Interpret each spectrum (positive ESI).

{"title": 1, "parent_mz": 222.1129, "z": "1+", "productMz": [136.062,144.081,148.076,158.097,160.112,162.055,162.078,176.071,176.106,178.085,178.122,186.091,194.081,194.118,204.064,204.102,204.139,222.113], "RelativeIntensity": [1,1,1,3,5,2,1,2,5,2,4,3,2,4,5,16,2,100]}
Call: Composition C12H16NO3+; not identified further. Observed at 31 s.
Assigned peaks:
  222.113 precursor
  204.102 C12H14NO2+ (H2O lost)
  194.118 C11H16NO2+ (CO lost)
  194.081 C10H12NO3+ (C2H4 lost)
  186.091 C12H12NO+ (2 H2O lost)
  178.122 C11H16NO+ (CO2 lost)
  178.085 C10H12NO2+ (C2H4O lost)
  176.106 C11H14NO+ (CH2O2 lost)
  176.071 C10H10NO2+ (C2H6O lost)
  162.055 C9H8NO2+ (C3H8O lost)
  160.112 C11H14N+ (CH2O3 lost)
  158.097 C11H12N+ (CH2O2 + H2O lost)
  148.076 C9H10NO+ (C3H6O2 lost)
  144.081 C10H10N+ (C2H6O3 lost)

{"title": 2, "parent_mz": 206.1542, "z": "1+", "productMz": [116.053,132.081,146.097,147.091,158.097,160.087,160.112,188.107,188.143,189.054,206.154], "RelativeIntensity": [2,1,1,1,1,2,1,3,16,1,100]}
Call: Ion C13H20NO+, likely [M+H]+ of C13H19NO; structure open. Observed at 92 s.
Assigned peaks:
  206.154 precursor
  188.143 C13H18N+ (H2O lost)
  158.097 C11H12N+ (C2H8O lost)
  146.097 C10H12N+ (C3H8O lost)
  132.081 C9H10N+ (C4H10O lost)

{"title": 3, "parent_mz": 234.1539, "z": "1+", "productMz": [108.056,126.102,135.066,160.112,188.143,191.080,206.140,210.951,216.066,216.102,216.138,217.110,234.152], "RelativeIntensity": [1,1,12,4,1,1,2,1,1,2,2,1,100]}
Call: Not annotated. Observed at 99 s.

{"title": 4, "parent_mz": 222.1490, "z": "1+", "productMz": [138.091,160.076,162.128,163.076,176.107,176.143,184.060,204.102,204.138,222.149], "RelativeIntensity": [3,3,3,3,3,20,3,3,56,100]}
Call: Composition C13H20NO2+; not identified further. Observed at 114 s.
Assigned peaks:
  222.149 precursor
  204.138 C13H18NO+ (H2O lost)
  176.143 C12H18N+ (CH2O2 lost)
  176.107 C11H14NO+ (C2H6O lost)
  163.076 C10H11O2+ (C3H9N lost)
  162.128 C11H16N+ (C2H4O2 lost)
  160.076 C10H10NO+ (C3H10O lost)
  138.091 C8H12NO+ (C5H8O lost)

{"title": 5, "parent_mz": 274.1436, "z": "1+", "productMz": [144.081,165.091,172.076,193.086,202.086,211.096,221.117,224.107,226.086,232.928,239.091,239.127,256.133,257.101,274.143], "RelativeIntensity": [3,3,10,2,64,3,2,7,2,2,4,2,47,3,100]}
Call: Ion C16H20NO3+, likely [M+H]+ of C16H19NO3; structure open. Class: Quinolines and derivatives. Observed at 126 s.
Assigned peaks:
  274.143 precursor
  256.133 C16H18NO2+ (H2O lost)
  224.107 C15H14NO+ (CH6O2 lost)
  202.086 C12H12NO2+ (C4H8O lost)
  172.076 C11H10NO+ (C5H10O2 lost)
  165.091 C10H13O2+ (C6H7NO lost)
  144.081 C10H10N+ (C6H10O3 lost)
Possible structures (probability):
  Edulinine, COc1c(CC(O)C(C)(C)O)c(=O)n(C)c2ccccc12 as [M+H-H2O]+, p=0.08
  Orijanone, COc1c(CC(=O)C(C)C)c(=O)n(C)c2ccccc12 as [M+H]+, p=0.07
  COc1c2c(nc3c(C)cccc13)OC(C(C)(C)O)C2 as [M+H]+ (in silico), p=0.04
  COc1c(CC2OC2(C)C)c(=O)n(C)c2ccccc12 as [M+H]+, p=0.04
  none of these, p=0.77

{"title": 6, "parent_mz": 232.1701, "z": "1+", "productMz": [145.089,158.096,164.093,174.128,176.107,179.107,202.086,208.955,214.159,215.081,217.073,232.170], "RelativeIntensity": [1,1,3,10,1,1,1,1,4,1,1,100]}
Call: Composition C15H22NO+; not identified further. Observed at 132 s.
Assigned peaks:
  232.170 precursor
  214.159 C15H20N+ (H2O lost)
  176.107 C11H14NO+ (C4H8 lost)
  174.128 C12H16N+ (C3H6O lost)
  158.096 C11H12N+ (C4H10O lost)
Possible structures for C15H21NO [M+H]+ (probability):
  Rotundine A, CC(=O)CCC1Cc2c(ccnc2C)C1(C)C, p=0.06
  CC=Cc1c(C(C)O)c2n3c1CCC3CCC2 (in silico), p=0.06
  CCC(=O)C1CCC(C)c2ccc(C)nc2C1, p=0.05
  none of these, p=0.83

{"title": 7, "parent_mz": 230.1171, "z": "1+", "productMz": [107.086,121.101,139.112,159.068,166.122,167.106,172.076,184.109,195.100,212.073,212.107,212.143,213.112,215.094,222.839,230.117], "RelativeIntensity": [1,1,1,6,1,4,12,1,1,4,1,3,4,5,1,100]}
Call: Composition C14H16NO2+; not identified further. Observed at 138 s.
Assigned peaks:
  230.117 precursor
  215.094 C13H13NO2+•
  212.107 C14H14NO+ (H2O lost)
  172.076 C11H10NO+ (C3H6O lost)
  159.068 C10H9NO+•
  121.101 C9H13+ (C5H3NO2 lost)
  107.086 C8H11+ (C6H5NO2 lost)

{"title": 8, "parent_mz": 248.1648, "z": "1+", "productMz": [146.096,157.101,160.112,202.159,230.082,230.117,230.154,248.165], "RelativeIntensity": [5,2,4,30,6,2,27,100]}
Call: Ion C15H22NO2+, likely [M+H]+ of C15H21NO2; structure open. Observed at 142 s.
Assigned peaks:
  248.165 precursor
  230.154 C15H20NO+ (H2O lost)
  202.159 C14H20N+ (CH2O2 lost)
  160.112 C11H14N+ (C4H8O2 lost)
  157.101 C12H13+ (C3H9NO2 lost)
  146.096 C10H12N+ (C5H10O2 lost)

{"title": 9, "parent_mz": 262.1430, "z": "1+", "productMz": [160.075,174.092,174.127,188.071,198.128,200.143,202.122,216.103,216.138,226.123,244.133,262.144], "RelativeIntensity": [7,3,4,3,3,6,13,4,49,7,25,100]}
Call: Ion C15H20NO3+, likely [M+H]+ of C15H19NO3; structure open. Observed at 146 s.
Assigned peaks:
  262.144 precursor
  244.133 C15H18NO2+ (H2O lost)
  226.123 C15H16NO+ (2 H2O lost)
  216.138 C14H18NO+ (CH2O2 lost)
  216.103 C13H14NO2+ (C2H6O lost)
  202.122 C13H16NO+ (C2H4O2 lost)
  200.143 C14H18N+ (CH2O3 lost)
  198.128 C14H16N+ (CH2O2 + H2O lost)
  188.071 C11H10NO2+ (C4H10O lost)
  174.127 C12H16N+ (C3H4O3 lost)
  174.092 C11H12NO+ (C4H8O2 lost)
  160.075 C10H10NO+ (C5H10O2 lost)

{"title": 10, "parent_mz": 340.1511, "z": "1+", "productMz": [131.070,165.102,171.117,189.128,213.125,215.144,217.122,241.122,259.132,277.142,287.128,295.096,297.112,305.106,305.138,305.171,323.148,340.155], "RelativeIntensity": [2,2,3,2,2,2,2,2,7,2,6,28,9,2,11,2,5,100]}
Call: No confident match or formula. Observed at 160 s.

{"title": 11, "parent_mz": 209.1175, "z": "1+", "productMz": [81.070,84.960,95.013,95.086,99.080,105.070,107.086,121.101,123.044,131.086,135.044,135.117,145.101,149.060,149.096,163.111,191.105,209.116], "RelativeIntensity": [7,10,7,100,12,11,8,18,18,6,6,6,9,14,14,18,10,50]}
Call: Composition C12H17O3+; not identified further. Observed at 161 s.
Assigned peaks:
  209.116 precursor
  163.111 C11H15O+ (CH2O2 lost)
  149.096 C10H13O+ (C2H4O2 lost)
  149.060 C9H9O2+ (C3H8O lost)
  145.101 C11H13+ (CH2O2 + H2O lost)
  135.117 C10H15+ (C2H2O3 lost)
  135.044 C8H7O2+ (C4H10O lost)
  131.086 C10H11+ (C2H6O3 lost)
  123.044 C7H7O2+ (C5H10O lost)
  121.101 C9H13+ (C3H4O3 lost)
  107.086 C8H11+ (C4H6O3 lost)
  105.070 C8H9+ (C4H8O3 lost)
  99.080 C6H11O+ (C6H6O2 lost)
  95.086 C7H11+ (C5H6O3 lost)
  95.013 C5H3O2+ (C7H14O lost)
  81.070 C6H9+ (C6H8O3 lost)

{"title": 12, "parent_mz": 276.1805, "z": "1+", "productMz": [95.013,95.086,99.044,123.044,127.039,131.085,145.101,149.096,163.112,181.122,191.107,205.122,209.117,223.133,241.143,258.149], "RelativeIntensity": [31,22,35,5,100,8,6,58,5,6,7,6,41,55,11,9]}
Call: Ion C13H26NO5+, likely [M+NH4]+ of C13H22O5; structure open. Observed at 163 s.
Assigned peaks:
  241.143 C13H21O4+ (H2O + NH3 lost)
  223.133 C13H19O3+ (2 H2O + NH3 lost)
  209.117 C12H17O3+ (CH9NO2 lost)
  205.122 C13H17O2+ (H9NO3 lost)
  191.107 C12H15O2+ (CH11NO3 lost)
  181.122 C11H17O2+ (C2H9NO3 lost)
  163.112 C11H15O+ (C2H11NO4 lost)
  149.096 C10H13O+ (C3H13NO4 lost)
  145.101 C11H13+ (C2H13NO5 lost)
  131.085 C10H11+ (C3H15NO5 lost)
  127.039 C6H7O3+ (C7H19NO2 lost)
  123.044 C7H7O2+ (C6H19NO3 lost)
  99.044 C5H7O2+ (C8H19NO3 lost)
  95.086 C7H11+ (C6H15NO5 lost)
  95.013 C5H3O2+ (C8H23NO3 lost)

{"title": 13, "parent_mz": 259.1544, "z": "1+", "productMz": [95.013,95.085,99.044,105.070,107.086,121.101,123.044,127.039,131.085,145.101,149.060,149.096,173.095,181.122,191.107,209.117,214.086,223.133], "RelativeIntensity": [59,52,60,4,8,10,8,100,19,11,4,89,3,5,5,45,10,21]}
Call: Composition C13H23O5+; not identified further. This ion alone may not settle the call. Observed at 163 s.
Assigned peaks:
  223.133 C13H19O3+ (2 H2O lost)
  209.117 C12H17O3+ (CH6O2 lost)
  191.107 C12H15O2+ (CH8O3 lost)
  181.122 C11H17O2+ (C2H6O3 lost)
  149.096 C10H13O+ (C3H10O4 lost)
  145.101 C11H13+ (C2H10O5 lost)
  131.085 C10H11+ (C3H12O5 lost)
  127.039 C6H7O3+ (C7H16O2 lost)
  123.044 C7H7O2+ (C6H16O3 lost)
  121.101 C9H13+ (C4H10O5 lost)
  107.086 C8H11+ (C5H12O5 lost)
  105.070 C8H9+ (C5H14O5 lost)
  99.044 C5H7O2+ (C8H16O3 lost)
  95.085 C7H11+ (C6H12O5 lost)
  95.013 C5H3O2+ (C8H20O3 lost)

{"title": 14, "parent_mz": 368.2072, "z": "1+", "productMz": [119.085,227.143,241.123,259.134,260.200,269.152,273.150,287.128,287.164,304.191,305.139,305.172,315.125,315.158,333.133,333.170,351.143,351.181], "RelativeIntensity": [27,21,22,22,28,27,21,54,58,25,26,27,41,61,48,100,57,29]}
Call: Composition C19H30NO6+; not identified further. Observed at 168 s.
Assigned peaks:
  351.181 C19H27O6+ (NH3 lost)
  333.170 C19H25O5+ (H2O + NH3 lost)
  315.158 C19H23O4+ (2 H2O + NH3 lost)
  305.139 C17H21O5+ (C2H9NO lost)
  304.191 C18H26NO3+ (CH2O2 + H2O lost)
  287.164 C18H23O3+ (CH7NO3 lost)
  287.128 C17H19O4+ (C2H11NO2 lost)
  273.150 C17H21O3+ (C2H9NO3 lost)
  269.152 C18H21O2+ (CH9NO4 lost)
  260.200 C17H26NO+ (C2H4O5 lost)
  259.134 C16H19O3+ (C3H11NO3 lost)
  241.123 C16H17O2+ (C3H13NO4 lost)
  227.143 C16H19O+ (C3H11NO5 lost)
  119.085 C9H11+

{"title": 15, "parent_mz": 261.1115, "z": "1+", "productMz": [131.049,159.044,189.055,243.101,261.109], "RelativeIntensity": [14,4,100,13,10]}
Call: Composition C15H17O4+; not identified further. Class: Coumarins and derivatives. Observed at 176 s.
Assigned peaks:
  243.101 C15H15O3+ (H2O lost)
  189.055 C11H9O3+ (C4H8O lost)
  159.044 C10H7O2+ (C5H10O2 lost)
  131.049 C9H7O+ (C6H10O3 lost)

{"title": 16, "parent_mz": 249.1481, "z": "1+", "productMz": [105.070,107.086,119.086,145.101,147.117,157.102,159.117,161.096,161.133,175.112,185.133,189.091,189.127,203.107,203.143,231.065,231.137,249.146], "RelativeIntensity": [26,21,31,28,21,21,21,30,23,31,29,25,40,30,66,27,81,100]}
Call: Composition C15H21O3+; not identified further. Class: Prenol lipids. Observed at 179 s.
Assigned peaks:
  249.146 precursor
  231.137 C15H19O2+ (H2O lost)
  203.143 C14H19O+ (CH2O2 lost)
  203.107 C13H15O2+ (C2H6O lost)
  189.127 C13H17O+ (C2H4O2 lost)
  189.091 C12H13O2+ (C3H8O lost)
  185.133 C14H17+ (CH2O2 + H2O lost)
  175.112 C12H15O+ (C3H6O2 lost)
  161.133 C12H17+ (C3H4O3 lost)
  161.096 C11H13O+ (C4H8O2 lost)
  159.117 C12H15+ (C3H6O3 lost)
  157.102 C12H13+ (C3H8O3 lost)
  147.117 C11H15+ (C4H6O3 lost)
  145.101 C11H13+ (C4H8O3 lost)
  119.086 C9H11+ (C6H10O3 lost)
  107.086 C8H11+ (C7H10O3 lost)
  105.070 C8H9+ (C7H12O3 lost)

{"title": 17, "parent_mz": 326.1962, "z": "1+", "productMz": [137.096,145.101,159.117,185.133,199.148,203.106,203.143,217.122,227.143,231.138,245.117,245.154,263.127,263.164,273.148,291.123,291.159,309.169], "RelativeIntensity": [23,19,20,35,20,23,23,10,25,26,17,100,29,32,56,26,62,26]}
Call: Composition C17H28NO5+; not identified further. Observed at 180 s.
Assigned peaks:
  309.169 C17H25O5+ (NH3 lost)
  291.159 C17H23O4+ (H2O + NH3 lost)
  273.148 C17H21O3+ (2 H2O + NH3 lost)
  263.164 C16H23O3+ (CH5NO2 lost)
  263.127 C15H19O4+ (C2H9NO lost)
  245.154 C16H21O2+ (CH7NO3 lost)
  245.117 C15H17O3+ (C2H11NO2 lost)
  231.138 C15H19O2+ (C2H9NO3 lost)
  227.143 C16H19O+ (CH9NO4 lost)
  217.122 C14H17O2+ (C3H11NO3 lost)
  203.143 C14H19O+ (C3H9NO4 lost)
  199.148 C15H19+ (C2H9NO5 lost)
  185.133 C14H17+ (C3H11NO5 lost)
  159.117 C12H15+ (C5H13NO5 lost)
  145.101 C11H13+ (C6H15NO5 lost)
  137.096 C9H13O+ (C8H15NO4 lost)

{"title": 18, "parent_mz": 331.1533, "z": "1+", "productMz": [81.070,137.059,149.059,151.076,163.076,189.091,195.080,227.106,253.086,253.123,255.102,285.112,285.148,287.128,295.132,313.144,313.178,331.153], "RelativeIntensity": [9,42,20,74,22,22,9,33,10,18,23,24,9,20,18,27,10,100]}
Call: Composition C19H23O5+; not identified further. Observed at 180 s.
Assigned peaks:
  331.153 precursor
  313.144 C19H21O4+ (H2O lost)
  295.132 C19H19O3+ (2 H2O lost)
  287.128 C17H19O4+ (C2H4O lost)
  285.148 C18H21O3+ (CH2O2 lost)
  285.112 C17H17O4+ (C2H6O lost)
  255.102 C16H15O3+ (C3H8O2 lost)
  253.123 C17H17O2+ (C2H6O3 lost)
  253.086 C16H13O3+ (C3H10O2 lost)
  227.106 C15H15O2+ (C4H8O3 lost)
  195.080 C14H11O+ (C5H12O4 lost)
  189.091 C12H13O2+ (C7H10O3 lost)
  163.076 C10H11O2+ (C9H12O3 lost)
  151.076 C9H11O2+ (C10H12O3 lost)
  149.059 C9H9O2+ (C10H14O3 lost)
  137.059 C8H9O2+ (C11H14O3 lost)
  81.070 C6H9+

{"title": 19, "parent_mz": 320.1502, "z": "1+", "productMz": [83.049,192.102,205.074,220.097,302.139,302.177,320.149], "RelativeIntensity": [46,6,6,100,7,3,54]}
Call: Level 4: C17H21NO5 | [M+H]+. Observed at 183 s.
Assigned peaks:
  320.149 precursor
  302.139 C17H20NO4+ (H2O lost)
  220.097 C12H14NO3+ (C5H8O2 lost)
  192.102 C11H14NO2+ (C6H8O3 lost)
  83.049 C5H7O+

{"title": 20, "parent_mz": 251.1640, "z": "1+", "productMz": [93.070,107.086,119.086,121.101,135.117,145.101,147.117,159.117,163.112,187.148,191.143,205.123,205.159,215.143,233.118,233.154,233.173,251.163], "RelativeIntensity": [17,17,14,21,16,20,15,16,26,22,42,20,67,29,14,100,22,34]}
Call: Ion C15H23O3+, likely [M+H]+ of C15H22O3; structure open. Observed at 184 s.
Assigned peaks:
  251.163 precursor
  233.154 C15H21O2+ (H2O lost)
  215.143 C15H19O+ (2 H2O lost)
  205.159 C14H21O+ (CH2O2 lost)
  205.123 C13H17O2+ (C2H6O lost)
  191.143 C13H19O+ (C2H4O2 lost)
  187.148 C14H19+ (CH2O2 + H2O lost)
  163.112 C11H15O+ (C4H8O2 lost)
  159.117 C12H15+ (C3H8O3 lost)
  147.117 C11H15+ (C4H8O3 lost)
  145.101 C11H13+ (C4H10O3 lost)
  135.117 C10H15+ (C5H8O3 lost)
  121.101 C9H13+ (C6H10O3 lost)
  119.086 C9H11+ (C6H12O3 lost)
  107.086 C8H11+ (C7H12O3 lost)
  93.070 C7H9+ (C8H14O3 lost)

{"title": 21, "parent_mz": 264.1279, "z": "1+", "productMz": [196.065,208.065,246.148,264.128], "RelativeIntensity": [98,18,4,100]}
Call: Ion C12H18N5S+, likely [M+H]+ of C12H17N5S; structure open. Observed at 185 s.
Assigned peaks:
  264.128 precursor
  208.065 C8H10N5S+ (C4H8 lost)
  196.065 C7H10N5S+ (C5H8 lost)
Possible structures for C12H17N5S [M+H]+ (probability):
  CSc1nc(NCC=C(C)C)c2c(ncn2C)n1, p=0.21
  CSc1nc(NCC=C(C)C)c2ncn(C)c2n1, p=0.07
  CSc1nc(NCC=C(C)C)c2n[nH]c(C)c2n1, p=0.06
  none of these, p=0.66

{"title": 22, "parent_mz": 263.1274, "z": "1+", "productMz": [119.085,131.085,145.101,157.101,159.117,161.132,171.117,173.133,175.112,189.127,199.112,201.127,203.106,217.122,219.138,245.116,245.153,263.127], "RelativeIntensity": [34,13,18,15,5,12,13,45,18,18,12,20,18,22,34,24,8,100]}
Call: Composition C15H19O4+; not identified further. Observed at 188 s.
Assigned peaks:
  263.127 precursor
  245.116 C15H17O3+ (H2O lost)
  219.138 C14H19O2+ (CO2 lost)
  217.122 C14H17O2+ (CH2O2 lost)
  203.106 C13H15O2+ (C2H4O2 lost)
  201.127 C14H17O+ (CH2O3 lost)
  199.112 C14H15O+ (CH2O2 + H2O lost)
  189.127 C13H17O+ (C2H2O3 lost)
  175.112 C12H15O+ (C3H4O3 lost)
  173.133 C13H17+ (C2H2O4 lost)
  171.117 C13H15+ (C2H4O4 lost)
  161.132 C12H17+ (C3H2O4 lost)
  159.117 C12H15+ (C3H4O4 lost)
  157.101 C12H13+ (C3H6O4 lost)
  145.101 C11H13+ (C4H6O4 lost)
  131.085 C10H11+ (C5H8O4 lost)
  119.085 C9H11+ (C6H8O4 lost)

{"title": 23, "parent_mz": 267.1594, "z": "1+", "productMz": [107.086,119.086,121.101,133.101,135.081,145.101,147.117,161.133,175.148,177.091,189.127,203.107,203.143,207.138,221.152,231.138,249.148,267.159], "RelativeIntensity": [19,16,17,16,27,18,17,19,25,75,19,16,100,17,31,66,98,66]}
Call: Composition C15H23O4+; not identified further. Class: Prenol lipids. Observed at 188 s.
Assigned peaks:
  267.159 precursor
  249.148 C15H21O3+ (H2O lost)
  231.138 C15H19O2+ (2 H2O lost)
  207.138 C13H19O2+ (C2H4O2 lost)
  203.143 C14H19O+ (CH2O2 + H2O lost)
  203.107 C13H15O2+ (C2H8O2 lost)
  189.127 C13H17O+ (C2H6O3 lost)
  177.091 C11H13O2+ (C4H10O2 lost)
  175.148 C13H19+ (C2H4O4 lost)
  161.133 C12H17+ (C3H6O4 lost)
  147.117 C11H15+ (C4H8O4 lost)
  145.101 C11H13+ (C4H10O4 lost)
  135.081 C9H11O+ (C6H12O3 lost)
  133.101 C10H13+ (C5H10O4 lost)
  121.101 C9H13+ (C6H10O4 lost)
  119.086 C9H11+ (C6H12O4 lost)
  107.086 C8H11+ (C7H12O4 lost)

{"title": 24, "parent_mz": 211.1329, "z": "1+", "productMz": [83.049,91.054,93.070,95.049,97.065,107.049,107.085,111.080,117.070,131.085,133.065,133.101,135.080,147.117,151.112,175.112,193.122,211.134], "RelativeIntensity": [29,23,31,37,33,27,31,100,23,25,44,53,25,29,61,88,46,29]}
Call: Ion C12H19O3+, likely [M+H]+ of C12H18O3; structure open. Observed at 188 s.
Assigned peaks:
  211.134 precursor
  193.122 C12H17O2+ (H2O lost)
  175.112 C12H15O+ (2 H2O lost)
  151.112 C10H15O+ (C2H4O2 lost)
  147.117 C11H15+ (CH2O2 + H2O lost)
  135.080 C9H11O+ (C3H8O2 lost)
  133.101 C10H13+ (C2H6O3 lost)
  133.065 C9H9O+ (C3H10O2 lost)
  131.085 C10H11+ (C2H8O3 lost)
  117.070 C9H9+ (C3H10O3 lost)
  111.080 C7H11O+ (C5H8O2 lost)
  107.085 C8H11+ (C4H8O3 lost)
  107.049 C7H7O+ (C5H12O2 lost)
  97.065 C6H9O+ (C6H10O2 lost)
  95.049 C6H7O+ (C6H12O2 lost)
  93.070 C7H9+ (C5H10O3 lost)
  91.054 C7H7+ (C5H12O3 lost)
  83.049 C5H7O+ (C7H12O2 lost)

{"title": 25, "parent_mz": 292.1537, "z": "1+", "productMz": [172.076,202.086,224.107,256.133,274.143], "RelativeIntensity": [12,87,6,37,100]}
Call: Ion C16H22NO4+, likely [M+H]+ of C16H21NO4; structure open. Class: Quinolines and derivatives. Observed at 189 s.
Assigned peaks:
  274.143 C16H20NO3+ (H2O lost)
  256.133 C16H18NO2+ (2 H2O lost)
  224.107 C15H14NO+ (CH8O3 lost)
  202.086 C12H12NO2+ (C4H10O2 lost)
  172.076 C11H10NO+ (C5H12O3 lost)
Possible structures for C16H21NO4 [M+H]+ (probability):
  Edulinine, COc1c(CC(O)C(C)(C)O)c(=O)n(C)c2ccccc12, p=0.48
  none of these, p=0.52

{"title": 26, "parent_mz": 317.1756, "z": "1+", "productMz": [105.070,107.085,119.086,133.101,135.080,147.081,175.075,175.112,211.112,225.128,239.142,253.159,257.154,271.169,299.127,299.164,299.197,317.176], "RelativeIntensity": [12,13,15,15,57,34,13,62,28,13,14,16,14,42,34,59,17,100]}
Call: Composition C19H25O4+; not identified further. Observed at 191 s.
Assigned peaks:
  317.176 precursor
  299.164 C19H23O3+ (H2O lost)
  271.169 C18H23O2+ (CH2O2 lost)
  257.154 C17H21O2+ (C2H4O2 lost)
  253.159 C18H21O+ (CH2O2 + H2O lost)
  239.142 C17H19O+ (C2H6O3 lost)
  225.128 C16H17O+ (C3H8O3 lost)
  211.112 C15H15O+ (C4H10O3 lost)
  175.112 C12H15O+ (C7H10O3 lost)
  175.075 C11H11O2+ (C8H14O2 lost)
  147.081 C10H11O+ (C9H14O3 lost)
  135.080 C9H11O+ (C10H14O3 lost)
  133.101 C10H13+ (C9H12O4 lost)
  119.086 C9H11+ (C10H14O4 lost)
  107.085 C8H11+
  105.070 C8H9+

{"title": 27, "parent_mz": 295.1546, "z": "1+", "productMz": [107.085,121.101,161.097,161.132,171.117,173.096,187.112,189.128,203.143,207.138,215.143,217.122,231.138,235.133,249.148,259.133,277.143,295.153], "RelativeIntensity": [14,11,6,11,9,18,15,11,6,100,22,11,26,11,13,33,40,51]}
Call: Ion C16H23O5+, likely [M+H]+ of C16H22O5; structure open. Observed at 192 s.
Assigned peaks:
  295.153 precursor
  277.143 C16H21O4+ (H2O lost)
  259.133 C16H19O3+ (2 H2O lost)
  249.148 C15H21O3+ (CH2O2 lost)
  235.133 C14H19O3+ (C2H4O2 lost)
  231.138 C15H19O2+ (CH2O2 + H2O lost)
  217.122 C14H17O2+ (C2H6O3 lost)
  215.143 C15H19O+ (CH4O4 lost)
  207.138 C13H19O2+ (C3H4O3 lost)
  203.143 C14H19O+ (C2H4O4 lost)
  189.128 C13H17O+ (C3H6O4 lost)
  187.112 C13H15O+ (C3H8O4 lost)
  173.096 C12H13O+ (C4H10O4 lost)
  171.117 C13H15+ (C3H8O5 lost)
  161.132 C12H17+ (C4H6O5 lost)
  161.097 C11H13O+ (C5H10O4 lost)
  121.101 C9H13+ (C7H10O5 lost)
  107.085 C8H11+ (C8H12O5 lost)
Possible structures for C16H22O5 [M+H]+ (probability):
  C=C1C(=O)OC2OC3(C)CCC4C(C)CCC1(C)C24OO3, p=0.28
  CC=C1C(=O)OC2OC3(C)CCC4C(C)CCC1C24OO3, p=0.11
  CC1CCC2C(C)C(=O)OC3OC4(C)CCC1C32C(=O)O4, p=0.10
  CC1C(=O)CC2C(C)C(=O)OC3OC4(C)CCC1C32OC4, p=0.08
  CC1CCC2C3(CC3)C(=O)OC3OC4(C)CCC1C32OO4, p=0.07
  none of these, p=0.36

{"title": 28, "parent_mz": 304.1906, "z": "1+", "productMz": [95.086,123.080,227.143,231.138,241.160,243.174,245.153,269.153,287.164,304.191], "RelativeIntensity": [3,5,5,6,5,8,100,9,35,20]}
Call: Composition C18H26NO3+; not identified further. Observed at 196 s.
Assigned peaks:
  304.191 precursor
  287.164 C18H23O3+ (NH3 lost)
  269.153 C18H21O2+ (H2O + NH3 lost)
  245.153 C16H21O2+ (C2H5NO lost)
  243.174 C17H23O+ (CH3NO2 lost)
  241.160 C17H21O+ (CH5NO2 lost)
  231.138 C15H19O2+ (C3H7NO lost)
  227.143 C16H19O+ (C2H7NO2 lost)
  123.080 C8H11O+ (C10H15NO2 lost)

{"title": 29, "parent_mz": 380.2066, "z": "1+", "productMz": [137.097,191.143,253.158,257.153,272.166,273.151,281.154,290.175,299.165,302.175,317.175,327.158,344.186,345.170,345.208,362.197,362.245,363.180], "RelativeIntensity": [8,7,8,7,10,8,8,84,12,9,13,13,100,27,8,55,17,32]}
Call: Composition C20H30NO6+; not identified further. Observed at 200 s.
Assigned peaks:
  363.180 C20H27O6+ (NH3 lost)
  362.197 C20H28NO5+ (H2O lost)
  345.170 C20H25O5+ (H2O + NH3 lost)
  344.186 C20H26NO4+ (2 H2O lost)
  327.158 C20H23O4+ (2 H2O + NH3 lost)
  317.175 C19H25O4+ (CH5NO2 lost)
  302.175 C18H24NO3+ (C2H6O3 lost)
  299.165 C19H23O3+ (CH7NO3 lost)
  290.175 C17H24NO3+ (C3H6O3 lost)
  281.154 C19H21O2+ (CH9NO4 lost)
  272.166 C17H22NO2+ (C3H8O4 lost)
  257.153 C17H21O2+ (C3H9NO4 lost)
  253.158 C18H21O+ (C2H9NO5 lost)
  191.143 C13H19O+ (C7H11NO5 lost)
  137.097 C9H13O+

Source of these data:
Organisms in the study include: Pseudomonas, Bacillus, Melon
MS platform: Q Exactive
Treatment: uninoculated control
Material: soil
Dataset: bacterized plants
Tags: Bacterized plants
